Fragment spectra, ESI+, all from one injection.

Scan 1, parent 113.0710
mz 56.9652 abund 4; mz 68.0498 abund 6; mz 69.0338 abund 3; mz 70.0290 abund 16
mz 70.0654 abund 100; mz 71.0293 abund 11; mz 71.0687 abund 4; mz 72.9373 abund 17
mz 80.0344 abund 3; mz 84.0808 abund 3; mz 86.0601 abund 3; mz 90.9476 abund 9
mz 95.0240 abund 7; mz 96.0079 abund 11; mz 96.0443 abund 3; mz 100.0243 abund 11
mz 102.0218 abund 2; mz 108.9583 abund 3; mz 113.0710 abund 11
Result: The ion is C5H9N2O+. Possibly formed in the source. RT = 18 s.
Peak assignments: m/z 113.0710 precursor; m/z 70.0654 C4H8N+; m/z 70.0290 C3H4NO+; m/z 68.0498 C4H6N+

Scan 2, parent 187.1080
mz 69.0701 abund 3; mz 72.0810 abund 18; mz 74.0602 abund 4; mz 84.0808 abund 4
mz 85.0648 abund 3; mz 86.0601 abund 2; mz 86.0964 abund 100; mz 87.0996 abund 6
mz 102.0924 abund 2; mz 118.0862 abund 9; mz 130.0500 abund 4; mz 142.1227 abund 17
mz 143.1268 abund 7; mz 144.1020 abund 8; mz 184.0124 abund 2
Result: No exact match. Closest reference: gamma-Glutamyl-2-aminobutyric acid, CCC(NC(=O)CCC(N)C(=O)O)C(=O)O ([M+H]+ 233.1132), shifted by -46.0055 (-CH2O2). Ion C8H15N2O3+, neutral C8H14N2O3. Treat the relationship as a lead only. RT = 30 s.
Peak assignments: m/z 130.0500 C5H8NO3+; m/z 118.0862 C5H12NO2+; m/z 86.0964 C5H12N+; m/z 84.0808 C5H10N+; m/z 74.0602 C3H8NO+; m/z 72.0810 C4H10N+; m/z 69.0701 C5H9+

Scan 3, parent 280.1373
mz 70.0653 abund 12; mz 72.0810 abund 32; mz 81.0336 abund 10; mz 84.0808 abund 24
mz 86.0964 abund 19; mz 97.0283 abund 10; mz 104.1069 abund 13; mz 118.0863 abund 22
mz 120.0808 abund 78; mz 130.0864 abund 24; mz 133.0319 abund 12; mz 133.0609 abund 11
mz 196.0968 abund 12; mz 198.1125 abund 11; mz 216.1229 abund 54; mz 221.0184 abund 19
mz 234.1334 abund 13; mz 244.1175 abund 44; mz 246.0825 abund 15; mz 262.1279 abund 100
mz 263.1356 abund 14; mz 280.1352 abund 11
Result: Likely formula C11H21NO7 ([M+H]+, ion C11H22NO7+). Class: Carboxylic acids and derivatives. RT = 30 s.
Peak assignments: m/z 262.1279 C11H20NO6+; m/z 244.1175 C11H18NO5+; m/z 234.1334 C10H20NO5+; m/z 216.1229 C10H18NO4+; m/z 198.1125 C10H16NO3+; m/z 196.0968 C10H14NO3+; m/z 130.0864 C6H12NO2+; m/z 120.0808 C8H10N+; m/z 118.0863 C5H12NO2+; m/z 104.1069 C5H14NO+; m/z 97.0283 C5H5O2+; m/z 86.0964 C5H12N+; m/z 84.0808 C5H10N+; m/z 81.0336 C5H5O+; m/z 72.0810 C4H10N+; m/z 70.0653 C4H8N+
Possible structures for C11H21NO7 [M+H]+ (probability): N-(1-Deoxy-1-fructosyl)valine, CC(C)C(NCC1(O)OC(CO)C(O)C1O)C(=O)O 14%; CC(C)C(NCC(=O)C(O)C(O)C(O)CO)C(=O)O 8%; N-(1-deoxy-fructopyranos-1-yl)-valine betaine, CC(C)C(NCC1(O)OCC(O)C(O)C1O)C(=O)O 7%; not listed 71%

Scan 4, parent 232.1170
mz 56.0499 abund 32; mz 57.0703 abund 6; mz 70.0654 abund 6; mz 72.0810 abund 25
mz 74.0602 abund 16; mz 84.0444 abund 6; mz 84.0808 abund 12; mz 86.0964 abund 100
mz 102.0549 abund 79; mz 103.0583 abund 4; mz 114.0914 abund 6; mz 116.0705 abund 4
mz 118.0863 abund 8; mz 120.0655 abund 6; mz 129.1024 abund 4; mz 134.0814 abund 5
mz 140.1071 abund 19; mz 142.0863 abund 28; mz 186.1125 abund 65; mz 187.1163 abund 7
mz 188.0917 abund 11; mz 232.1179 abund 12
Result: Likely formula C10H17NO5 ([M+H]+, ion C10H18NO5+). Class: Carboxylic acids and derivatives. RT = 32 s.
Peak assignments: m/z 232.1179 precursor; m/z 188.0917 C8H14NO4+; m/z 186.1125 C9H16NO3+; m/z 142.0863 C7H12NO2+; m/z 140.1071 C8H14NO+; m/z 134.0814 C5H12NO3+; m/z 120.0655 C4H10NO3+; m/z 118.0863 C5H12NO2+; m/z 116.0705 C5H10NO2+; m/z 114.0914 C6H12NO+; m/z 102.0549 C4H8NO2+; m/z 86.0964 C5H12N+; m/z 84.0808 C5H10N+; m/z 84.0444 C4H6NO+; m/z 74.0602 C3H8NO+; m/z 72.0810 C4H10N+; m/z 70.0654 C4H8N+; m/z 57.0703 C4H9+; m/z 56.0499 C3H6N+
Possible structures for C10H17NO5 [M+H]+ (probability): CCC(C)C(=O)C(=O)NC(C(=O)O)C(C)O (in silico) 9%; CC(C)CC(=O)C(=O)NC(C(=O)O)C(C)O (in silico) 3%; not listed 88%

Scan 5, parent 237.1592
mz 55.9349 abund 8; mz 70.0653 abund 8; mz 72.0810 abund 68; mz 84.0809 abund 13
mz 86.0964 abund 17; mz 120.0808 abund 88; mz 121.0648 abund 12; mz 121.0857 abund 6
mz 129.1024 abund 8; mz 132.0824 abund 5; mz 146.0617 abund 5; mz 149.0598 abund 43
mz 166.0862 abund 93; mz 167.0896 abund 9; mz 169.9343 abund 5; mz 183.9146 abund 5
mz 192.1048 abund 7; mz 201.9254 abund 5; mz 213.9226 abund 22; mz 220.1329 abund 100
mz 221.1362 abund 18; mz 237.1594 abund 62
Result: Likely formula C13H20N2O2 ([M+H]+, ion C13H21N2O2+). RT = 61 s.
Peak assignments: m/z 237.1594 precursor; m/z 220.1329 C13H18NO2+; m/z 166.0862 C9H12NO2+; m/z 149.0598 C9H9O2+; m/z 129.1024 C6H13N2O+; m/z 121.0648 C8H9O+; m/z 120.0808 C8H10N+; m/z 86.0964 C5H12N+; m/z 84.0809 C5H10N+; m/z 72.0810 C4H10N+; m/z 70.0653 C4H8N+
Possible structures for C13H20N2O2 [M+H]+ (probability): N-(4-aminobutyl)-3-(2-hydroxyphenyl)propanamide, NCCCCNC(=O)CCc1ccccc1O 19%; N-(4-aminobutyl)-3-(4-hydroxyphenyl)propanimidic acid, NCCCCNC(=O)CCc1ccc(O)cc1 18%; not listed 63%

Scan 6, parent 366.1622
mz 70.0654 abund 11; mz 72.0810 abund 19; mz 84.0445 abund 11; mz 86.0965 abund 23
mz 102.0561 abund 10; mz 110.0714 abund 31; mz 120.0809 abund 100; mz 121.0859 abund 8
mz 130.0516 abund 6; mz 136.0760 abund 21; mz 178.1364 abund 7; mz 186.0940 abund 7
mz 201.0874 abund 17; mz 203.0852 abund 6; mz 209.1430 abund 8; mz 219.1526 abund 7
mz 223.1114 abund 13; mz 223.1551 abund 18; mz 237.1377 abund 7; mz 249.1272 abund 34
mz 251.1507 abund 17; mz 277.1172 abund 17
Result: Likely formula C15H25N3O6 ([M+Na]+, ion C15H25N3NaO6+). This ion alone may not settle the call. RT = 88 s.
Peak assignments: m/z 251.1507 C11H23O6+; m/z 223.1551 C10H23O5+; m/z 223.1114 C14H13N3+•; m/z 136.0760 C8H10NO+; m/z 120.0809 C8H10N+; m/z 110.0714 C5H8N3+; m/z 102.0561 C4H8NO2+; m/z 86.0965 C5H12N+; m/z 84.0445 C4H6NO+; m/z 72.0810 C4H10N+; m/z 70.0654 C4H8N+

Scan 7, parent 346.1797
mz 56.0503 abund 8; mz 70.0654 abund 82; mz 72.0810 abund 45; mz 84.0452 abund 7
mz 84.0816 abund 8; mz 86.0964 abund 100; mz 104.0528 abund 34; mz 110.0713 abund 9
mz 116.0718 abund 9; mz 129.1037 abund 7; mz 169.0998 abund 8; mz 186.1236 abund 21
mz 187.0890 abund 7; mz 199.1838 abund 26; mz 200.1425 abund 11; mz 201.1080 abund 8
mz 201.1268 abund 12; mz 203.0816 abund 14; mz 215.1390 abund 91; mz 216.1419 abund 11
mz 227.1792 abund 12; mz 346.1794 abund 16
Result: Likely formula C15H27N3O4S ([M+H]+, ion C15H28N3O4S+). RT = 103 s.
Peak assignments: m/z 346.1794 precursor; m/z 215.1390 C10H19N2O3+; m/z 201.1268 C14H17O+; m/z 200.1425 C14H18N+; m/z 187.0890 C8H15N2OS+; m/z 186.1236 C8H16N3O2+; m/z 110.0713 C5H8N3+; m/z 104.0528 C4H10NS+; m/z 86.0964 C5H12N+; m/z 84.0816 C5H10N+; m/z 84.0452 C4H6NO+; m/z 72.0810 C4H10N+; m/z 70.0654 C4H8N+; m/z 56.0503 C3H6N+
Possible structures for C15H27N3O4S [M+H]+ (probability): Met-Pro-Val, CSCCC(N)C(=O)N1CCCC1C(=O)NC(C(=O)O)C(C)C 32%; not listed 68%

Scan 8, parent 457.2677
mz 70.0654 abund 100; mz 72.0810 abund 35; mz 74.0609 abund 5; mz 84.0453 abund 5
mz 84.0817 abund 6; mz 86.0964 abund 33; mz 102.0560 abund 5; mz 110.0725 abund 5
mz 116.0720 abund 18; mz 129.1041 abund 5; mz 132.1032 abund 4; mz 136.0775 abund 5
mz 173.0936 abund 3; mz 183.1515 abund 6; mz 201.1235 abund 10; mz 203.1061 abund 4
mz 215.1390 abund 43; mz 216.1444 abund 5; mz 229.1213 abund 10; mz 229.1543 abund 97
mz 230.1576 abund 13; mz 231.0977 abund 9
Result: The ion is C21H37N4O7+. RT = 116 s.
Peak assignments: m/z 231.0977 C9H15N2O5+; m/z 229.1543 C11H21N2O3+; m/z 229.1213 C15H17O2+; m/z 215.1390 C10H19N2O3+; m/z 203.1061 C13H15O2+; m/z 201.1235 C9H17N2O3+; m/z 102.0560 C4H8NO2+; m/z 86.0964 C5H12N+; m/z 84.0817 C5H10N+; m/z 84.0453 C4H6NO+; m/z 74.0609 C3H8NO+; m/z 72.0810 C4H10N+; m/z 70.0654 C4H8N+

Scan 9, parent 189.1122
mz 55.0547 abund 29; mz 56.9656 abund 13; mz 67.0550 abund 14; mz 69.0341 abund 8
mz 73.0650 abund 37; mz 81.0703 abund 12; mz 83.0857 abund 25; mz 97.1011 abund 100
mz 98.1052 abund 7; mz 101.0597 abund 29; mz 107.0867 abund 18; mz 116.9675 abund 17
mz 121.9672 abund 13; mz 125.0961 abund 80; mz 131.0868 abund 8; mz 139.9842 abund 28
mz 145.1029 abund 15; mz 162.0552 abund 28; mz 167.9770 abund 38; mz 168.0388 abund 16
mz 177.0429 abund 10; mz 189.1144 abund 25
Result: The ion is C9H17O4+. Class: Fatty Acyls. RT = 169 s.
Peak assignments: m/z 125.0961 C8H13O+; m/z 107.0867 C8H11+; m/z 101.0597 C5H9O2+; m/z 97.1011 C7H13+; m/z 83.0857 C6H11+; m/z 81.0703 C6H9+; m/z 73.0650 C4H9O+; m/z 69.0341 C4H5O+; m/z 67.0550 C5H7+; m/z 55.0547 C4H7+

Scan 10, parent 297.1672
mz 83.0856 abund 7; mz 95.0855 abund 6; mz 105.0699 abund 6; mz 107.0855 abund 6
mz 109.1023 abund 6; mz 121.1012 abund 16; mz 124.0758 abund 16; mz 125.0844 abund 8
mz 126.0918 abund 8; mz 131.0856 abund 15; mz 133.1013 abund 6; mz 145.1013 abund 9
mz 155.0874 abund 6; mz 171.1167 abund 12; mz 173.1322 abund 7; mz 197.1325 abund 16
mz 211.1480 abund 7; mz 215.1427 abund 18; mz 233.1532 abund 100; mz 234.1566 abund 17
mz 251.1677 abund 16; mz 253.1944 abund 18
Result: Likely formula C16H24O5 ([M+H]+, ion C16H25O5+). RT = 199 s.
Peak assignments: m/z 233.1532 C15H21O2+; m/z 215.1427 C15H19O+; m/z 197.1325 C15H17+; m/z 173.1322 C13H17+; m/z 171.1167 C13H15+; m/z 145.1013 C11H13+; m/z 133.1013 C10H13+; m/z 131.0856 C10H11+; m/z 121.1012 C9H13+; m/z 109.1023 C8H13+; m/z 107.0855 C8H11+; m/z 105.0699 C8H9+; m/z 95.0855 C7H11+; m/z 83.0856 C6H11+

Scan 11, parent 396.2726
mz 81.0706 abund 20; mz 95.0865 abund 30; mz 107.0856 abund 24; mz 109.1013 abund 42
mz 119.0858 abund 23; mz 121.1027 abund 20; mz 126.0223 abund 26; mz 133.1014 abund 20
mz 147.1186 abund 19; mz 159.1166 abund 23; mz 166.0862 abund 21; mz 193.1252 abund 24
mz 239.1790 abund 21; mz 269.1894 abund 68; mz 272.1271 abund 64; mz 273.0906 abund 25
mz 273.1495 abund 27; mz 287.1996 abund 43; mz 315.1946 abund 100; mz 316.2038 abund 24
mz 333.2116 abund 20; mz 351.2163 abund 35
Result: The ion is C22H38NO5+. RT = 215 s.
Peak assignments: m/z 351.2163 C20H31O5+; m/z 316.2038 C20H28O3+•; m/z 315.1946 C20H27O3+; m/z 287.1996 C19H27O2+; m/z 269.1894 C19H25O+; m/z 166.0862 C9H12NO2+; m/z 159.1166 C12H15+; m/z 133.1014 C10H13+; m/z 119.0858 C9H11+; m/z 109.1013 C8H13+; m/z 107.0856 C8H11+; m/z 95.0865 C7H11+; m/z 81.0706 C6H9+

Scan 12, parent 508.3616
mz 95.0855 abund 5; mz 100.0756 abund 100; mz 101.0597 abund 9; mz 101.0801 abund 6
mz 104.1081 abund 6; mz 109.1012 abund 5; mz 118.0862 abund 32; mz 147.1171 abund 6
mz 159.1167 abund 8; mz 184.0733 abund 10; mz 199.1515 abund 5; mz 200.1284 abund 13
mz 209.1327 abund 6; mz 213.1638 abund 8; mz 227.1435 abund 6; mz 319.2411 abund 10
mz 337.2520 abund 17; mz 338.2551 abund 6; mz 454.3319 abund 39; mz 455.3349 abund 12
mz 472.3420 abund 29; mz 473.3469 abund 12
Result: Likely formula C29H49NO6 ([M+H]+, ion C29H50NO6+). RT = 244 s.
Peak assignments: m/z 472.3420 C29H46NO4+; m/z 454.3319 C29H44NO3+; m/z 227.1435 C16H19O+; m/z 213.1638 C16H21+; m/z 209.1327 C16H17+; m/z 200.1284 C10H18NO3+; m/z 184.0733 C9H12O4+•; m/z 159.1167 C12H15+; m/z 147.1171 C11H15+; m/z 118.0862 C5H12NO2+; m/z 109.1012 C8H13+; m/z 104.1081 C5H14NO+; m/z 101.0597 C5H9O2+; m/z 100.0756 C5H10NO+; m/z 95.0855 C7H11+

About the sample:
Source: Mus musculus
Acquired on: Q-Exactive
Preparation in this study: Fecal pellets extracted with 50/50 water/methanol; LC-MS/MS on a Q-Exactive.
Extract: 50/50 water/methanol
Material: feces
Dose: 6 weeks
Cage: 5
Medium: high-fat diet
Time: collection 7
Treatment: intermittent hypoxia (IHH)
Setting: In chamber
Genotype: LDLR knockout
Latitude and longitude as deposited: 32.84 N, 117.26 W
Data set: Mouse Fecal Metabolites
